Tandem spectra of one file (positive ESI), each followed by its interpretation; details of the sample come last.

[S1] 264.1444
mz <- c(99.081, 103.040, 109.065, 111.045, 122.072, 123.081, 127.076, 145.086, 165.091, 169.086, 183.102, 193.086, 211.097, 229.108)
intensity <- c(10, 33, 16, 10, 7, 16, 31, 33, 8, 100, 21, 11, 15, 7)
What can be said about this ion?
C11H22NO6+; most likely C11H18O6 as [M+NH4]+. No structure assigned. RT = 9.2 min.
Assigned peaks: m/z 99.081 C6H11O+; m/z 103.040 C4H7O3+; m/z 109.065 C7H9O+; m/z 111.045 C6H7O2+; m/z 123.081 C8H11O+; m/z 127.076 C7H11O2+; m/z 145.086 C7H13O3+; m/z 165.091 C10H13O2+ (CH9NO4 lost); m/z 169.086 C9H13O3+ (C2H9NO3 lost); m/z 183.102 C10H15O3+ (CH7NO3 lost); m/z 193.086 C11H13O3+ (H9NO3 lost); m/z 211.097 C11H15O4+ (2 H2O + NH3 lost); m/z 229.108 C11H17O5+ (H2O + NH3 lost)

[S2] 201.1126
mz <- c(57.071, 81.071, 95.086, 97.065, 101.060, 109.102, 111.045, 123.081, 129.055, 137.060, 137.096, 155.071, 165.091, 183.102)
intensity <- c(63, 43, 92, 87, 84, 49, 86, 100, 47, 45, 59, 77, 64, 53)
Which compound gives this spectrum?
The ion is C10H17O4+. RT = 9.0 min.
Assigned peaks: m/z 57.071 C4H9+; m/z 81.071 C6H9+; m/z 95.086 C7H11+; m/z 97.065 C6H9O+; m/z 101.060 C5H9O2+; m/z 109.102 C8H13+ (C2H4O4 lost); m/z 111.045 C6H7O2+ (C4H10O2 lost); m/z 123.081 C8H11O+ (C2H6O3 lost); m/z 129.055 C6H9O3+ (C4H8O lost); m/z 137.060 C8H9O2+ (C2H8O2 lost); m/z 137.096 C9H13O+ (CH2O2 + H2O lost); m/z 155.071 C8H11O3+ (C2H6O lost); m/z 165.091 C10H13O2+ (2 H2O lost); m/z 183.102 C10H15O3+ (H2O lost)

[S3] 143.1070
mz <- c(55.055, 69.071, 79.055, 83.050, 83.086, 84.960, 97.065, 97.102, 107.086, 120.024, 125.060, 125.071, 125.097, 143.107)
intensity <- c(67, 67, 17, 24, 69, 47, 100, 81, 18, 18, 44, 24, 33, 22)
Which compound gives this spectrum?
C8H15O2+; most likely C8H14O2 as [M+H]+. No structure assigned. RT = 8.3 min.
Assigned peaks: m/z 55.055 C4H7+ (C4H8O2 lost); m/z 69.071 C5H9+ (C3H6O2 lost); m/z 79.055 C6H7+ (C2H8O2 lost); m/z 83.050 C5H7O+ (C3H8O lost); m/z 83.086 C6H11+ (C2H4O2 lost); m/z 97.065 C6H9O+ (C2H6O lost); m/z 97.102 C7H13+ (CH2O2 lost); m/z 107.086 C8H11+ (2 H2O lost); m/z 125.097 C8H13O+ (H2O lost); m/z 143.107 precursor

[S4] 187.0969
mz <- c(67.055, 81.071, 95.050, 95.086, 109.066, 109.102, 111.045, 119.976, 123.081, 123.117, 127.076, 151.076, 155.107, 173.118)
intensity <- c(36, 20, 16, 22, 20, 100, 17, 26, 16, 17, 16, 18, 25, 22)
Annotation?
The ion is C9H15O4+. RT = 8.2 min.
Assigned peaks: m/z 67.055 C5H7+; m/z 81.071 C6H9+; m/z 95.050 C6H7O+ (C3H8O3 lost); m/z 95.086 C7H11+ (C2H4O4 lost); m/z 109.066 C7H9O+ (C2H6O3 lost); m/z 109.102 C8H13+ (CH2O4 lost); m/z 111.045 C6H7O2+ (C3H8O2 lost); m/z 123.081 C8H11O+ (CH2O2 + H2O lost); m/z 127.076 C7H11O2+ (C2H4O2 lost); m/z 151.076 C9H11O2+ (2 H2O lost)

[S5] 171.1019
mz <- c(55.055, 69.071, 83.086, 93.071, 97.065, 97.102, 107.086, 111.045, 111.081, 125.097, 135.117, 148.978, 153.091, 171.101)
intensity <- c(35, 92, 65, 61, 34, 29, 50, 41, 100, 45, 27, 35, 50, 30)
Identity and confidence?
C9H15O3+; most likely C9H14O3 as [M+H]+. No structure assigned. RT = 8.0 min.
Possible structures for C9H14O3 [M+H]+ (probability): 4-hydroxybut-2-enyl 2-methylbut-2-enoate, CC=C(C)C(=O)OCC=CCO, p=0.18; [(Z)-hex-2-enyl] 2-oxopropanoate, CCCC=CCOC(=O)C(C)=O, p=0.04; other, p=0.78
Assigned peaks: m/z 55.055 C4H7+; m/z 69.071 C5H9+; m/z 83.086 C6H11+ (C3H4O3 lost); m/z 93.071 C7H9+ (C2H6O3 lost); m/z 97.065 C6H9O+ (C3H6O2 lost); m/z 97.102 C7H13+ (C2H2O3 lost); m/z 107.086 C8H11+ (CH2O2 + H2O lost); m/z 111.045 C6H7O2+ (C3H8O lost); m/z 111.081 C7H11O+ (C2H4O2 lost); m/z 125.097 C8H13O+ (CH2O2 lost); m/z 153.091 C9H13O2+ (H2O lost); m/z 171.101 precursor

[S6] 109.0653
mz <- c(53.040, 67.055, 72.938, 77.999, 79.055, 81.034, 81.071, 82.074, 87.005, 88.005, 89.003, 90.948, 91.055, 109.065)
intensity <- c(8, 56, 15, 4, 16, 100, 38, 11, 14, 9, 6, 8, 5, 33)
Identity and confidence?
C7H9O+; most likely C7H8O as [M+H]+. No structure assigned. RT = 8.0 min.
Possible structures for C7H8O [M+H]+ (probability): 2-Allylfuran, C=CCc1ccco1, p=0.06; 3-prop-2-enylfuran, C=CCc1ccoc1, p=0.04; other, p=0.90
Assigned peaks: m/z 53.040 C4H5+ (C3H4O lost); m/z 67.055 C5H7+ (C2H2O lost); m/z 79.055 C6H7+ (CH2O lost); m/z 81.034 C5H5O+ (C2H4 lost); m/z 81.071 C6H9+ (CO lost); m/z 91.055 C7H7+ (H2O lost); m/z 109.065 precursor

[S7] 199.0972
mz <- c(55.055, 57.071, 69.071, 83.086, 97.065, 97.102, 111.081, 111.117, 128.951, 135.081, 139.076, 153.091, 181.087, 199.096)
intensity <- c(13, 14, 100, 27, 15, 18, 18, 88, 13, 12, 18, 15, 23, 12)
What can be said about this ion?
The ion is C10H15O4+. RT = 8.1 min.
Assigned peaks: m/z 55.055 C4H7+; m/z 57.071 C4H9+; m/z 69.071 C5H9+; m/z 83.086 C6H11+; m/z 97.065 C6H9O+; m/z 97.102 C7H13+; m/z 111.081 C7H11O+ (C3H4O3 lost); m/z 111.117 C8H15+ (C2O4 lost); m/z 135.081 C9H11O+ (CH2O2 + H2O lost); m/z 139.076 C8H11O2+ (C2H4O2 lost); m/z 153.091 C9H13O2+ (CH2O2 lost); m/z 181.087 C10H13O3+ (H2O lost); m/z 199.096 precursor

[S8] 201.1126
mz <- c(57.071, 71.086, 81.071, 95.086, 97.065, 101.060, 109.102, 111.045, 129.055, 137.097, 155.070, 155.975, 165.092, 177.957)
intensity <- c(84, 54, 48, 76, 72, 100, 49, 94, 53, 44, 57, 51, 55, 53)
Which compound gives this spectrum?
The ion is C10H17O4+. RT = 8.2 min.
Assigned peaks: m/z 57.071 C4H9+; m/z 71.086 C5H11+; m/z 81.071 C6H9+; m/z 95.086 C7H11+; m/z 97.065 C6H9O+; m/z 101.060 C5H9O2+; m/z 109.102 C8H13+ (C2H4O4 lost); m/z 111.045 C6H7O2+ (C4H10O2 lost); m/z 129.055 C6H9O3+ (C4H8O lost); m/z 137.097 C9H13O+ (CH2O2 + H2O lost); m/z 155.070 C8H11O3+ (C2H6O lost); m/z 165.092 C10H13O2+ (2 H2O lost)

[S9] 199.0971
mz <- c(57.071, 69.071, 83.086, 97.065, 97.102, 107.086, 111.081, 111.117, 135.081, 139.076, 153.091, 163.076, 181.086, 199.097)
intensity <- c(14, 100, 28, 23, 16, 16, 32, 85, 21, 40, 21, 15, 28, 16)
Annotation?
The ion is C10H15O4+. RT = 8.7 min.
Assigned peaks: m/z 57.071 C4H9+; m/z 69.071 C5H9+; m/z 83.086 C6H11+; m/z 97.065 C6H9O+; m/z 97.102 C7H13+; m/z 107.086 C8H11+ (C2H4O4 lost); m/z 111.081 C7H11O+ (C3H4O3 lost); m/z 111.117 C8H15+ (C2O4 lost); m/z 135.081 C9H11O+ (CH2O2 + H2O lost); m/z 139.076 C8H11O2+ (C2H4O2 lost); m/z 153.091 C9H13O2+ (CH2O2 lost); m/z 163.076 C10H11O2+ (2 H2O lost); m/z 181.086 C10H13O3+ (H2O lost); m/z 199.097 precursor

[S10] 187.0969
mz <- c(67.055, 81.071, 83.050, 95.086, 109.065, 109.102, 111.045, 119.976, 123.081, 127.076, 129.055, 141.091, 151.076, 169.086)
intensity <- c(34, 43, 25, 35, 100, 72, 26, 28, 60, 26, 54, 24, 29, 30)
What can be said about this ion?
The ion is C9H15O4+. RT = 9.3 min.
Assigned peaks: m/z 67.055 C5H7+; m/z 81.071 C6H9+; m/z 83.050 C5H7O+; m/z 95.086 C7H11+ (C2H4O4 lost); m/z 109.065 C7H9O+ (C2H6O3 lost); m/z 109.102 C8H13+ (CH2O4 lost); m/z 111.045 C6H7O2+ (C3H8O2 lost); m/z 123.081 C8H11O+ (CH2O2 + H2O lost); m/z 127.076 C7H11O2+ (C2H4O2 lost); m/z 129.055 C6H9O3+ (C3H6O lost); m/z 141.091 C8H13O2+ (CH2O2 lost); m/z 151.076 C9H11O2+ (2 H2O lost); m/z 169.086 C9H13O3+ (H2O lost)

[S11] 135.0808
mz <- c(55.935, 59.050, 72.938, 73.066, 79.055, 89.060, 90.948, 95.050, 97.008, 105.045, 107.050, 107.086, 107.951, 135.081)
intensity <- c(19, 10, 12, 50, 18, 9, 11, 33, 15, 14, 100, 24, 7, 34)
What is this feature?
The ion is C9H11O+. RT = 8.1 min.
Assigned peaks: m/z 59.050 C3H7O+ (C6H4 lost); m/z 79.055 C6H7+ (C3H4O lost); m/z 95.050 C6H7O+ (C3H4 lost); m/z 107.050 C7H7O+ (C2H4 lost); m/z 107.086 C8H11+ (CO lost); m/z 135.081 precursor

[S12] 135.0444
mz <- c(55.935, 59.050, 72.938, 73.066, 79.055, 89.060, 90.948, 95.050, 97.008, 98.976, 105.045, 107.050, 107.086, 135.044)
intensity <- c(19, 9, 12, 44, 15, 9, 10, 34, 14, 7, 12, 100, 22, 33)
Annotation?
The ion is C8H7O2+. RT = 8.0 min.
Assigned peaks: m/z 79.055 C6H7+ (C2O2 lost); m/z 107.050 C7H7O+ (CO lost); m/z 135.044 precursor

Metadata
Source given for the study: C57BL/6
Mass spectrometer: Q-Exactive
Study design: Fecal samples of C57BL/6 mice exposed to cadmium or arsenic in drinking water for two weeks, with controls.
Method: nanoLC Q-Exactive positive DDA
Project: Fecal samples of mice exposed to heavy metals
